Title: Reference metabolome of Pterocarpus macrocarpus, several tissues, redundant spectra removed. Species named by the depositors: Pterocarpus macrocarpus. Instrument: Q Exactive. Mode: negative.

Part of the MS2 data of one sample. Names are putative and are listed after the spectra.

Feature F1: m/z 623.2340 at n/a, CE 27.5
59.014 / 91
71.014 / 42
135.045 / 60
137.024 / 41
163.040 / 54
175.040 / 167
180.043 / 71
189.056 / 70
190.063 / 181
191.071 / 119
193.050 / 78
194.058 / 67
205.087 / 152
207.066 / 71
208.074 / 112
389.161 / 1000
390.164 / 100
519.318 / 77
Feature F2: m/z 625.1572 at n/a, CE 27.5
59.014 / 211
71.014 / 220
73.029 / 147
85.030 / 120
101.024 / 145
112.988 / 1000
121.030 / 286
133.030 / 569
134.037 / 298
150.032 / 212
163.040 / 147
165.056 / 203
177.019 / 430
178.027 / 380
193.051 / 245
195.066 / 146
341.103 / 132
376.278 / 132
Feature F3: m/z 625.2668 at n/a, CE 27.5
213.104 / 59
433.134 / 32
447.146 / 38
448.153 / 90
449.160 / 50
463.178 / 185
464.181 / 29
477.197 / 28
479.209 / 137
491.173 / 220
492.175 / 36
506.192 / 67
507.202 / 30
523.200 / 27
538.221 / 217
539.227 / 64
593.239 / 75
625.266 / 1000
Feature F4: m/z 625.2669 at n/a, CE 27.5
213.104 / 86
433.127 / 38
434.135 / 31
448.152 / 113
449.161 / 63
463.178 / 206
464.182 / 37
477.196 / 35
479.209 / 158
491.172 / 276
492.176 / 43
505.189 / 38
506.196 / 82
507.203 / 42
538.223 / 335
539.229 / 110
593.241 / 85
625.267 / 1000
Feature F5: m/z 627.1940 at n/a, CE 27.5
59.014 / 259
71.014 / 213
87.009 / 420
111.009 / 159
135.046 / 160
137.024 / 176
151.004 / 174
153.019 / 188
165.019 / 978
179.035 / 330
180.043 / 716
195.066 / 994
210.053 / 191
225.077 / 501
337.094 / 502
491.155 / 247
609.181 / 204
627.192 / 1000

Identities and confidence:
F1 (623.2340): Likely formula C30H40O14 ([M-H]-, ion C30H39O14-).
Peaks:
389.161 = C21H25O7-
208.074 = C11H12O4-•
207.066 = C11H11O4-
205.087 = C12H13O3-
193.050 = C10H9O4-
191.071 = C11H11O3-
190.063 = C11H10O3-•
189.056 = C11H9O3-
175.040 = C10H7O3-
163.040 = C9H7O3-
137.024 = C7H5O3-
135.045 = C8H7O2-
71.014 = C3H3O2-
59.014 = C2H3O2-
F2 (625.1572): C23H31ClFN4O13- fits the precursor and fragments; [M+Cl]- of C23H31FN4O13. Structure not assigned.
Peaks:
112.988 = C4HO4-
101.024 = C4H5O3-
85.030 = C4H5O2-
73.029 = C3H5O2-
71.014 = C3H3O2-
59.014 = C2H3O2-
F3 (625.2668): Likely formula C35H38N4O7 ([M-H]-, ion C35H37N4O7-). (p = 0.93).
Peaks:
625.266 = precursor
523.200 = C30H27N4O5-
507.202 = C27H29N3O7-•
491.173 = C29H23N4O4-
477.197 = C31H27NO4-•
449.160 = C24H23N3O6-•
448.153 = C24H22N3O6-
433.134 = C28H19NO4-•
213.104 = C13H13N2O-
F4 (625.2669): Likely formula C35H38N4O7 ([M-H]-, ion C35H37N4O7-).
Peaks:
625.267 = precursor
593.241 = C34H33N4O6-
538.223 = C31H30N4O5-•
507.203 = C27H29N3O7-•
506.196 = C27H28N3O7-
505.189 = C30H25N4O4-
491.172 = C26H25N3O7-•
479.209 = C28H31O7-
477.196 = C31H27NO4-•
448.152 = C24H22N3O6-
213.104 = C13H13N2O-
F5 (627.1940): Composition C28H35O16-; not identified further. (p = 0.97).
Peaks:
627.192 = precursor
337.094 = C16H17O8-
225.077 = C11H13O5-
210.053 = C10H10O5-•
195.066 = C10H11O4-
180.043 = C9H8O4-•
179.035 = C9H7O4-
165.019 = C8H5O4-
153.019 = C7H5O4-
137.024 = C7H5O3-
135.046 = C8H7O2-
111.009 = C5H3O3-
87.009 = C3H3O3-
71.014 = C3H3O2-
59.014 = C2H3O2-
